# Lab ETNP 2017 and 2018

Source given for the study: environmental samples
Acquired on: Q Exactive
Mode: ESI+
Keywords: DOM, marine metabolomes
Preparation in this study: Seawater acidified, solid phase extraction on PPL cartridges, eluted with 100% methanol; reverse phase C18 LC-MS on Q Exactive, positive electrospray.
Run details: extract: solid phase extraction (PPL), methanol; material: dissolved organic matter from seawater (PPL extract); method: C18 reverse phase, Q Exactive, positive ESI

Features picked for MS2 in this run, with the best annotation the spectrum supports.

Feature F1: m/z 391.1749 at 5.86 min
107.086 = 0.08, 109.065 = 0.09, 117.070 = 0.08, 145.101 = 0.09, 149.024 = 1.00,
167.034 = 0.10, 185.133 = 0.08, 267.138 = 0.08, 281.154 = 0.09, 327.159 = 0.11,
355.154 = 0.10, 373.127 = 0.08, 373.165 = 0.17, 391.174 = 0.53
The ion is C21H27O7+. Estimated probability 0.99.
Fragment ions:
107.086 C8H11+
109.065 C7H9O+
117.070 C9H9+
149.024 C8H5O3+
167.034 C8H7O4+
185.133 C14H17+
267.138 C18H19O2+
281.154 C19H21O2+
327.159 C20H23O4+
355.154 C21H23O5+
373.165 C21H25O6+
391.174 C21H27O7+ (precursor)

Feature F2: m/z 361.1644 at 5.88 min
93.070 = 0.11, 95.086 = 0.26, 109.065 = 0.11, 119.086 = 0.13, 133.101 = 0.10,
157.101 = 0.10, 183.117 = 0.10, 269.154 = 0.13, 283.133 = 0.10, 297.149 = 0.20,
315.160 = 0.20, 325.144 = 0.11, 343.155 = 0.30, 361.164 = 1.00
The ion is C20H25O6+. Estimated probability 1.00.
Fragment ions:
93.070 C7H9+
95.086 C7H11+
109.065 C7H9O+
119.086 C9H11+
157.101 C12H13+
183.117 C14H15+
269.154 C18H21O2+
283.133 C18H19O3+
297.149 C19H21O3+
315.160 C19H23O4+
325.144 C20H21O4+
343.155 C20H23O5+
361.164 C20H25O6+ (precursor)

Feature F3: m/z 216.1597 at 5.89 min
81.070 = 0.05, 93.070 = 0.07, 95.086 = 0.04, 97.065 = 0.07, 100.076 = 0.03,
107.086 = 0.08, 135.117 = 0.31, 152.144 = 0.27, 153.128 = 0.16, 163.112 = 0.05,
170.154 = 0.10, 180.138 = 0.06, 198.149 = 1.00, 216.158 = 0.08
Likely formula C11H21NO3 ([M+H]+, ion C11H22NO3+). Estimated probability 1.00.
Fragment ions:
81.070 C6H9+
93.070 C7H9+
95.086 C7H11+
97.065 C6H9O+
107.086 C8H11+
135.117 C10H15+
152.144 C10H18N+
153.128 C10H17O+
163.112 C11H15O+
170.154 C10H20NO+
180.138 C11H18NO+
198.149 C11H20NO2+
216.158 C11H22NO3+ (precursor)
Ranked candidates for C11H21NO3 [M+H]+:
11-amino-11-oxoundecanoic acid, NC(=O)CCCCCCCCCC(=O)O (in silico) 19%
11-amino-2-oxoundecanoic acid, NCCCCCCCCCC(=O)C(=O)O 3%
other 78%

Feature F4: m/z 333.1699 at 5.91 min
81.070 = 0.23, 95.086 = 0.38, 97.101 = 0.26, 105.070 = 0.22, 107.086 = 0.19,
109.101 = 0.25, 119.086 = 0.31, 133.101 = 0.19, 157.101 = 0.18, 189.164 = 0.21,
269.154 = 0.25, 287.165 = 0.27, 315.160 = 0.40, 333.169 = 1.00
The ion is C19H25O5+. Estimated probability 0.99.
Fragment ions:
81.070 C6H9+
95.086 C7H11+
97.101 C7H13+
105.070 C8H9+
107.086 C8H11+
109.101 C8H13+
119.086 C9H11+
157.101 C12H13+
189.164 C14H21+
269.154 C18H21O2+
287.165 C18H23O3+
315.160 C19H23O4+
333.169 C19H25O5+ (precursor)

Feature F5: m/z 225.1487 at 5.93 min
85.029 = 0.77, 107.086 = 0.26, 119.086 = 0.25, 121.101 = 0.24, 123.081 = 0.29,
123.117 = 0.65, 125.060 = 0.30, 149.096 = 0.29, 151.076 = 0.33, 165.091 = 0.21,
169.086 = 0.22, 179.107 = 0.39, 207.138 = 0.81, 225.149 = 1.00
Likely formula C13H20O3 ([M+H]+, ion C13H21O3+). Estimated probability 0.91.
Fragment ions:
85.029 C4H5O2+
107.086 C8H11+
119.086 C9H11+
123.081 C8H11O+
123.117 C9H15+
125.060 C7H9O2+
149.096 C10H13O+
151.076 C9H11O2+
165.091 C10H13O2+
169.086 C9H13O3+
179.107 C11H15O2+
207.138 C13H19O2+
225.149 C13H21O3+ (precursor)

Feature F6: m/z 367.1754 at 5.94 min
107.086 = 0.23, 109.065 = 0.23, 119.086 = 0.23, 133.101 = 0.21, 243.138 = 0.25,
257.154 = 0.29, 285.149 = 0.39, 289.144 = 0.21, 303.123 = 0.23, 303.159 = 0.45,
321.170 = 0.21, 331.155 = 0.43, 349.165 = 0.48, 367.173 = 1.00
The ion is C19H27O7+. Estimated probability 1.00.
Fragment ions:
107.086 C8H11+
109.065 C7H9O+
119.086 C9H11+
243.138 C16H19O2+
257.154 C17H21O2+
285.149 C18H21O3+
289.144 C17H21O4+
303.123 C17H19O5+
303.159 C18H23O4+
321.170 C18H25O5+
331.155 C19H23O5+
349.165 C19H25O6+
367.173 C19H27O7+ (precursor)

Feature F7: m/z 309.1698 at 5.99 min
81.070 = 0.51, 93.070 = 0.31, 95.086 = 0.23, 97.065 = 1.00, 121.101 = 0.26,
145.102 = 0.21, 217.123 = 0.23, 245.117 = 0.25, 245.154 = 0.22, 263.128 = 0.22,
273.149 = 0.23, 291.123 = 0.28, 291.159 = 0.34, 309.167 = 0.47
The ion is C17H25O5+. Estimated probability 0.99.
Fragment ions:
81.070 C6H9+
93.070 C7H9+
95.086 C7H11+
97.065 C6H9O+
217.123 C14H17O2+
245.117 C15H17O3+
245.154 C16H21O2+
263.128 C15H19O4+
273.149 C17H21O3+
291.159 C17H23O4+
309.167 C17H25O5+ (precursor)

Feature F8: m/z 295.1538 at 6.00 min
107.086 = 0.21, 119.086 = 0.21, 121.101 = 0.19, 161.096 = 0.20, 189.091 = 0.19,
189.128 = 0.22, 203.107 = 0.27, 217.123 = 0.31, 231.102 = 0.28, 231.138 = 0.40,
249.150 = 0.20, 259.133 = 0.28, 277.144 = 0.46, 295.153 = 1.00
Likely formula C16H22O5 ([M+H]+, ion C16H23O5+). Estimated probability 0.98.
Fragment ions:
107.086 C8H11+
119.086 C9H11+
161.096 C11H13O+
189.091 C12H13O2+
189.128 C13H17O+
203.107 C13H15O2+
217.123 C14H17O2+
231.102 C14H15O3+
231.138 C15H19O2+
259.133 C16H19O3+
277.144 C16H21O4+
295.153 C16H23O5+ (precursor)

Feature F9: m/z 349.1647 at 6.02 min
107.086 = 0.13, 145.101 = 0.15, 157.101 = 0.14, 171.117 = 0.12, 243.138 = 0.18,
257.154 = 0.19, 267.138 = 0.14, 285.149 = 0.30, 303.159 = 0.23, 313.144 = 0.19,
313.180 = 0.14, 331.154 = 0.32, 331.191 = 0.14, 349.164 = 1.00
The ion is C19H25O6+. Estimated probability 1.00.
Fragment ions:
107.086 C8H11+
157.101 C12H13+
171.117 C13H15+
243.138 C16H19O2+
257.154 C17H21O2+
267.138 C18H19O2+
285.149 C18H21O3+
303.159 C18H23O4+
313.144 C19H21O4+
331.154 C19H23O5+
349.164 C19H25O6+ (precursor)

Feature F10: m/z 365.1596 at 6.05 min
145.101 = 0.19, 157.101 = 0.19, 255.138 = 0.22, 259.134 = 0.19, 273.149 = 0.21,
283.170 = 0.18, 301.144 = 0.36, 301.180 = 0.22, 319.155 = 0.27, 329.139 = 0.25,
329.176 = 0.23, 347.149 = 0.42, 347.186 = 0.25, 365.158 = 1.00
Likely formula C19H24O7 ([M+H]+, ion C19H25O7+). Estimated probability 0.87.
Fragment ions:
157.101 C12H13+
255.138 C17H19O2+
259.134 C16H19O3+
273.149 C17H21O3+
301.144 C18H21O4+
319.155 C18H23O5+
329.139 C19H21O5+
347.149 C19H23O6+
365.158 C19H25O7+ (precursor)

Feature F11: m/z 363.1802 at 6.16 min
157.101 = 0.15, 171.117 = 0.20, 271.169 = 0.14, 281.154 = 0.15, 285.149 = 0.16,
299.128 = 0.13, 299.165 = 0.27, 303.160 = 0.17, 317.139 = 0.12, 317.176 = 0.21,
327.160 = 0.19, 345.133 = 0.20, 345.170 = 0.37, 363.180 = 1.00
Likely formula C20H26O6 ([M+H]+, ion C20H27O6+). Estimated probability 0.92.
Fragment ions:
157.101 C12H13+
171.117 C13H15+
271.169 C18H23O2+
281.154 C19H21O2+
285.149 C18H21O3+
299.128 C18H19O4+
299.165 C19H23O3+
303.160 C18H23O4+
317.139 C18H21O5+
317.176 C19H25O4+
327.160 C20H23O4+
345.170 C20H25O5+
363.180 C20H27O6+ (precursor)

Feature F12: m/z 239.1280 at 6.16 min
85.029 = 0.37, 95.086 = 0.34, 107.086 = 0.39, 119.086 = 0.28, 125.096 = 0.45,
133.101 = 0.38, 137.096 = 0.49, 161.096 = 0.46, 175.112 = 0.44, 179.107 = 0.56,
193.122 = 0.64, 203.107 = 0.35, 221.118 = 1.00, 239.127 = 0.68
Likely formula C13H18O4 ([M+H]+, ion C13H19O4+). Estimated probability 0.95.
Fragment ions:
85.029 C4H5O2+
95.086 C7H11+
107.086 C8H11+
119.086 C9H11+
125.096 C8H13O+
137.096 C9H13O+
161.096 C11H13O+
175.112 C12H15O+
179.107 C11H15O2+
193.122 C12H17O2+
203.107 C13H15O2+
221.118 C13H17O3+
239.127 C13H19O4+ (precursor)

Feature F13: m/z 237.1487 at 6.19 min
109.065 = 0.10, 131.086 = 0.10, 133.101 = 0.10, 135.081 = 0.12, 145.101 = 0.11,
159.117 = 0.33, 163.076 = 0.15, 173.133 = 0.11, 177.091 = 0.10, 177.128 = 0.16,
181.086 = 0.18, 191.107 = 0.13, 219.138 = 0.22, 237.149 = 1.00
Likely formula C14H20O3 ([M+H]+, ion C14H21O3+). Estimated probability 0.90.
Fragment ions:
109.065 C7H9O+
131.086 C10H11+
135.081 C9H11O+
159.117 C12H15+
163.076 C10H11O2+
173.133 C13H17+
177.091 C11H13O2+
177.128 C12H17O+
181.086 C10H13O3+
191.107 C12H15O2+
219.138 C14H19O2+
237.149 C14H21O3+ (precursor)

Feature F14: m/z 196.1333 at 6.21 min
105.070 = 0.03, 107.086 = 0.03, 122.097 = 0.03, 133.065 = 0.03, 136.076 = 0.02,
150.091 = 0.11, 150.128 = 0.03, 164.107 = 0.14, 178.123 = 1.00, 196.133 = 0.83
The ion is C11H18NO2+. Estimated probability 1.00.
Fragment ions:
150.091 C9H12NO+
164.107 C10H14NO+
178.123 C11H16NO+
196.133 C11H18NO2+ (precursor)

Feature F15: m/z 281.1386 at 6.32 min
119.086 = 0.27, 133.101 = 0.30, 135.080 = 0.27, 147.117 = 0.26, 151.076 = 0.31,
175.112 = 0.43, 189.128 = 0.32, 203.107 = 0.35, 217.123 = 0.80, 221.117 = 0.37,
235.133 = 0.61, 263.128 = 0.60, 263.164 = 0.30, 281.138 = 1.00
Likely formula C15H20O5 ([M+H]+, ion C15H21O5+). Estimated probability 0.94.
Fragment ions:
119.086 C9H11+
135.080 C9H11O+
147.117 C11H15+
151.076 C9H11O2+
175.112 C12H15O+
189.128 C13H17O+
203.107 C13H15O2+
217.123 C14H17O2+
221.117 C13H17O3+
235.133 C14H19O3+
263.128 C15H19O4+
281.138 C15H21O5+ (precursor)

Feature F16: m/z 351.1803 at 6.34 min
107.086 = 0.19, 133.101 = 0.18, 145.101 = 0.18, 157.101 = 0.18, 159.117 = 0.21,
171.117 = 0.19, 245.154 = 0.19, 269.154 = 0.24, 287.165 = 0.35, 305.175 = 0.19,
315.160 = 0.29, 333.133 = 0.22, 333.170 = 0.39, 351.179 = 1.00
Likely formula C19H26O6 ([M+H]+, ion C19H27O6+). Estimated probability 0.92.
Fragment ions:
107.086 C8H11+
157.101 C12H13+
159.117 C12H15+
171.117 C13H15+
245.154 C16H21O2+
269.154 C18H21O2+
287.165 C18H23O3+
305.175 C18H25O4+
315.160 C19H23O4+
333.170 C19H25O5+
351.179 C19H27O6+ (precursor)

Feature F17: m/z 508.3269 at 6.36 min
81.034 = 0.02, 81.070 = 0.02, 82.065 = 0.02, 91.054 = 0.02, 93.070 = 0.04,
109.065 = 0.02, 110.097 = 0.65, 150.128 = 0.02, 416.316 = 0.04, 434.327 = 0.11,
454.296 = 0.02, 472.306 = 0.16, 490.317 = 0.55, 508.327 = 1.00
The ion is C28H46NO7+. Estimated probability 1.00.
Fragment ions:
93.070 C7H9+
110.097 C7H12N+
416.316 C26H42NO3+
434.327 C26H44NO4+
472.306 C28H42NO5+
490.317 C28H44NO6+
508.327 C28H46NO7+ (precursor)

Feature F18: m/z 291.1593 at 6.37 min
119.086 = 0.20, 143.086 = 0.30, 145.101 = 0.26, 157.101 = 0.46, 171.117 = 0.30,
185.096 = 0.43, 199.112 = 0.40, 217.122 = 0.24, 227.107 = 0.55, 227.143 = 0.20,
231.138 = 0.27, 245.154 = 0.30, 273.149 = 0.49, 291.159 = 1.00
The ion is C17H23O4+. Estimated probability 1.00.
Fragment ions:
119.086 C9H11+
143.086 C11H11+
157.101 C12H13+
171.117 C13H15+
185.096 C13H13O+
199.112 C14H15O+
217.122 C14H17O2+
227.107 C15H15O2+
227.143 C16H19O+
231.138 C15H19O2+
245.154 C16H21O2+
273.149 C17H21O3+
291.159 C17H23O4+ (precursor)

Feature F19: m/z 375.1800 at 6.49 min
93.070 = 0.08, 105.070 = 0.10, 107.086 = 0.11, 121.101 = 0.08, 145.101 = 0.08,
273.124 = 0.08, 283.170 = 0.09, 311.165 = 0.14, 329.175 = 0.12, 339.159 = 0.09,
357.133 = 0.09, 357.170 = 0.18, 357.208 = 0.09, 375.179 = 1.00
The ion is C21H27O6+. Estimated probability 0.99.
Fragment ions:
93.070 C7H9+
105.070 C8H9+
107.086 C8H11+
283.170 C19H23O2+
311.165 C20H23O3+
329.175 C20H25O4+
339.159 C21H23O4+
357.170 C21H25O5+
375.179 C21H27O6+ (precursor)

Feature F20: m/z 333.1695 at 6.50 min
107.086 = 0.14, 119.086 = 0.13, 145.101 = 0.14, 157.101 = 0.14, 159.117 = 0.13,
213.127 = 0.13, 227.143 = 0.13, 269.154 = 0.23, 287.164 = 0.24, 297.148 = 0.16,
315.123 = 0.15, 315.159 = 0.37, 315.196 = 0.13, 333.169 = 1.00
The ion is C19H25O5+. Estimated probability 1.00.
Fragment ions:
107.086 C8H11+
119.086 C9H11+
157.101 C12H13+
159.117 C12H15+
213.127 C15H17O+
227.143 C16H19O+
269.154 C18H21O2+
287.164 C18H23O3+
297.148 C19H21O3+
315.159 C19H23O4+
333.169 C19H25O5+ (precursor)

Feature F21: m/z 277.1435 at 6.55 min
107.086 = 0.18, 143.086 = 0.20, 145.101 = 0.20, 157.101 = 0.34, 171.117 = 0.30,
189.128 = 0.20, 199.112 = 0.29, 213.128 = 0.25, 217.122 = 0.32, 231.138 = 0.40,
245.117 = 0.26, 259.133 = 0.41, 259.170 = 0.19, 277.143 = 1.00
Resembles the [M+H]+ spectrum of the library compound (CC(C(=O)O)=C1CCC2(C)CCC(=O)C(C)C2C1=O, m/z 265.1434); the precursor differs by +C. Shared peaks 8, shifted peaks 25. Likely C16H20O4, observed as [M+H]+. The link is tentative.
Fragment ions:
107.086 C8H11+
143.086 C11H11+
157.101 C12H13+
171.117 C13H15+
189.128 C13H17O+
213.128 C15H17O+
217.122 C14H17O2+
231.138 C15H19O2+
259.133 C16H19O3+
277.143 C16H21O4+ (precursor)

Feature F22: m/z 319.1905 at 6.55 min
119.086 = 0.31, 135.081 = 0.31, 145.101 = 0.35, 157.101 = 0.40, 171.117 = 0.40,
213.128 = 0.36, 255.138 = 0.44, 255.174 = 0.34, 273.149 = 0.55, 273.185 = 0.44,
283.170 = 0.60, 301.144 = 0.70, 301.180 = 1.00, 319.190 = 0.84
The ion is C19H27O4+. Estimated probability 1.00.
Fragment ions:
119.086 C9H11+
135.081 C9H11O+
157.101 C12H13+
171.117 C13H15+
213.128 C15H17O+
255.138 C17H19O2+
255.174 C18H23O+
273.149 C17H21O3+
273.185 C18H25O2+
283.170 C19H23O2+
301.180 C19H25O3+
319.190 C19H27O4+ (precursor)

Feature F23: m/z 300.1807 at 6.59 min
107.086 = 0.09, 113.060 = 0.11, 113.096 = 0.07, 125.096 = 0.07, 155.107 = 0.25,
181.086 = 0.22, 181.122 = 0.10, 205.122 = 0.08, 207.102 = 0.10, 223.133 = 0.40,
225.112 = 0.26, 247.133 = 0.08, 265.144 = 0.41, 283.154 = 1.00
Likely formula C15H22O5 ([M+NH4]+, ion C15H26NO5+). Estimated probability 0.99.
Fragment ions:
107.086 C8H11+
113.060 C6H9O2+
113.096 C7H13O+
125.096 C8H13O+
155.107 C9H15O2+
181.086 C10H13O3+
181.122 C11H17O2+
205.122 C13H17O2+
207.102 C12H15O3+
223.133 C13H19O3+
225.112 C12H17O4+
247.133 C15H19O3+
265.144 C15H21O4+
283.154 C15H23O5+

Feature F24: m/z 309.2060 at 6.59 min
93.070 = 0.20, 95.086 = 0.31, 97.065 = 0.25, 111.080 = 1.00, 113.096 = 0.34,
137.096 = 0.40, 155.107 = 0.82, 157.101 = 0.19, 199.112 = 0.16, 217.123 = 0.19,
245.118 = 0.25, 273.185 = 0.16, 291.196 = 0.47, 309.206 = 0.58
The ion is C18H29O4+. Estimated probability 0.99.
Fragment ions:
93.070 C7H9+
95.086 C7H11+
97.065 C6H9O+
111.080 C7H11O+
113.096 C7H13O+
137.096 C9H13O+
155.107 C9H15O2+
157.101 C12H13+
273.185 C18H25O2+
291.196 C18H27O3+
309.206 C18H29O4+ (precursor)

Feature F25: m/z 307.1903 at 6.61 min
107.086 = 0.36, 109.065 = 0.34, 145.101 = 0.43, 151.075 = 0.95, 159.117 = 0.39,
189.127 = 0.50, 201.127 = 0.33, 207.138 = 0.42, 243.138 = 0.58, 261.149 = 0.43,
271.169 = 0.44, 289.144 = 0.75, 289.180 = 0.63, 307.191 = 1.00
The ion is C18H27O4+. Estimated probability 1.00.
Fragment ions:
107.086 C8H11+
109.065 C7H9O+
151.075 C9H11O2+
159.117 C12H15+
189.127 C13H17O+
201.127 C14H17O+
207.138 C13H19O2+
243.138 C16H19O2+
261.149 C16H21O3+
271.169 C18H23O2+
289.180 C18H25O3+
307.191 C18H27O4+ (precursor)

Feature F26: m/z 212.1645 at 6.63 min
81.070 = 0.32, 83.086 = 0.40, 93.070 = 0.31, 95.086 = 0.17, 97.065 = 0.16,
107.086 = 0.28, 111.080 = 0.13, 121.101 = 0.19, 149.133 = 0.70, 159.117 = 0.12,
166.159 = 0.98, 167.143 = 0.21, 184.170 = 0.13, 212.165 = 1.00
The ion is C12H22NO2+. Estimated probability 1.00.
Fragment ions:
81.070 C6H9+
83.086 C6H11+
93.070 C7H9+
95.086 C7H11+
97.065 C6H9O+
107.086 C8H11+
111.080 C7H11O+
149.133 C11H17+
159.117 C12H15+
166.159 C11H20N+
167.143 C11H19O+
184.170 C11H22NO+
212.165 C12H22NO2+ (precursor)

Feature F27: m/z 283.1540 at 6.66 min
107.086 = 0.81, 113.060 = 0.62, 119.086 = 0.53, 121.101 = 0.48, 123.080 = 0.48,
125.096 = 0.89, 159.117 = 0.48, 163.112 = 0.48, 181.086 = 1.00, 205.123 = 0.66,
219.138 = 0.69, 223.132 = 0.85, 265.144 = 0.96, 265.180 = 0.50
Likely formula C15H22O5 ([M+H]+, ion C15H23O5+). Estimated probability 0.92.
Fragment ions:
107.086 C8H11+
113.060 C6H9O2+
119.086 C9H11+
123.080 C8H11O+
125.096 C8H13O+
159.117 C12H15+
163.112 C11H15O+
181.086 C10H13O3+
205.123 C13H17O2+
219.138 C14H19O2+
265.144 C15H21O4+

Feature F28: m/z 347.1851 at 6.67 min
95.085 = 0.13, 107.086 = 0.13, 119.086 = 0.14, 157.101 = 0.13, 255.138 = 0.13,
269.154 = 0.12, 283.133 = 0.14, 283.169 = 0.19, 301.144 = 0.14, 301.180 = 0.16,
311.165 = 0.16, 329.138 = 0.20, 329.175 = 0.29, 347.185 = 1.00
The ion is C20H27O5+. Estimated probability 1.00.
Fragment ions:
95.085 C7H11+
107.086 C8H11+
119.086 C9H11+
157.101 C12H13+
255.138 C17H19O2+
269.154 C18H21O2+
283.133 C18H19O3+
283.169 C19H23O2+
301.144 C18H21O4+
301.180 C19H25O3+
311.165 C20H23O3+
329.175 C20H25O4+
347.185 C20H27O5+ (precursor)

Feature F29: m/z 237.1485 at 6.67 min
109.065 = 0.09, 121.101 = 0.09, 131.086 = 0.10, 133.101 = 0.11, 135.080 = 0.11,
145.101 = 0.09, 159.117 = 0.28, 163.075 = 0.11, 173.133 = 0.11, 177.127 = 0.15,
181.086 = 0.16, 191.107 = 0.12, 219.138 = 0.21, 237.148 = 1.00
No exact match. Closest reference: parthenolide, C=C1C(=O)OC2C1CCC(C)=CCCC1(C)OC21 ([M+H]+ 249.1485), shifted by -12.0000 (-C). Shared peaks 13, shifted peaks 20. Formula C14H20O3, [M+H]+. The link is tentative.
Fragment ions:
109.065 C7H9O+
131.086 C10H11+
135.080 C9H11O+
159.117 C12H15+
163.075 C10H11O2+
173.133 C13H17+
177.127 C12H17O+
191.107 C12H15O2+
219.138 C14H19O2+
237.148 C14H21O3+ (precursor)

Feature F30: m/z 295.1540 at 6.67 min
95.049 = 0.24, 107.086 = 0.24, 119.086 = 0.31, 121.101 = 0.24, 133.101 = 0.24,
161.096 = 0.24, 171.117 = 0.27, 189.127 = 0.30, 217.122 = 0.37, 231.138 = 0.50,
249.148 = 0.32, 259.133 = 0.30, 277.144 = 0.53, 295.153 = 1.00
Likely formula C16H22O5 ([M+H]+, ion C16H23O5+). Estimated probability 0.82.
Fragment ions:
95.049 C6H7O+
107.086 C8H11+
119.086 C9H11+
161.096 C11H13O+
171.117 C13H15+
189.127 C13H17O+
217.122 C14H17O2+
231.138 C15H19O2+
249.148 C15H21O3+
259.133 C16H19O3+
277.144 C16H21O4+
295.153 C16H23O5+ (precursor)
Ranked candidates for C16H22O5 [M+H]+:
CC1=C(C=O)OC2OC3(C)CCC4C(C)CCC1C24OO3 12%
CC=C1C(=O)OC2OC3(C)CCC4C(C)CCC1C24OO3 3%
other 85%

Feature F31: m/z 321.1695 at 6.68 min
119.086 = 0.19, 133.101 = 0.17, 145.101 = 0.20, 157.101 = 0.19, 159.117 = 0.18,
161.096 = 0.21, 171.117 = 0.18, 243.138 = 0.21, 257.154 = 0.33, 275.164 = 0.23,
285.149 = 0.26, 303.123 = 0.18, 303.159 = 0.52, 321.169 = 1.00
The ion is C18H25O5+. Estimated probability 1.00.
Fragment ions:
119.086 C9H11+
157.101 C12H13+
159.117 C12H15+
161.096 C11H13O+
171.117 C13H15+
243.138 C16H19O2+
257.154 C17H21O2+
275.164 C17H23O3+
285.149 C18H21O3+
303.159 C18H23O4+
321.169 C18H25O5+ (precursor)

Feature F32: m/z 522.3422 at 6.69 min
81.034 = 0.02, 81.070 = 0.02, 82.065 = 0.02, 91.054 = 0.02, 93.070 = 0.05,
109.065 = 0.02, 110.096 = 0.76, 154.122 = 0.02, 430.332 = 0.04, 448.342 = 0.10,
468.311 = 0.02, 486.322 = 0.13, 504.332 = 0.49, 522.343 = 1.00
The ion is C29H48NO7+. Estimated probability 1.00.
Fragment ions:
93.070 C7H9+
110.096 C7H12N+
430.332 C27H44NO3+
448.342 C27H46NO4+
486.322 C29H44NO5+
504.332 C29H46NO6+
522.343 C29H48NO7+ (precursor)

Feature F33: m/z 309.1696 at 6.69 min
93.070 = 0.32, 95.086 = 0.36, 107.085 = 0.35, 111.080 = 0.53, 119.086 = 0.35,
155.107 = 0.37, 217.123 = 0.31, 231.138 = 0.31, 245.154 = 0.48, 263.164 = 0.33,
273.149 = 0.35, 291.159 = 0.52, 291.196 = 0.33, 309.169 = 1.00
The ion is C17H25O5+. Estimated probability 1.00.
Fragment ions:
93.070 C7H9+
95.086 C7H11+
107.085 C8H11+
111.080 C7H11O+
119.086 C9H11+
155.107 C9H15O2+
217.123 C14H17O2+
231.138 C15H19O2+
245.154 C16H21O2+
263.164 C16H23O3+
273.149 C17H21O3+
291.159 C17H23O4+
309.169 C17H25O5+ (precursor)
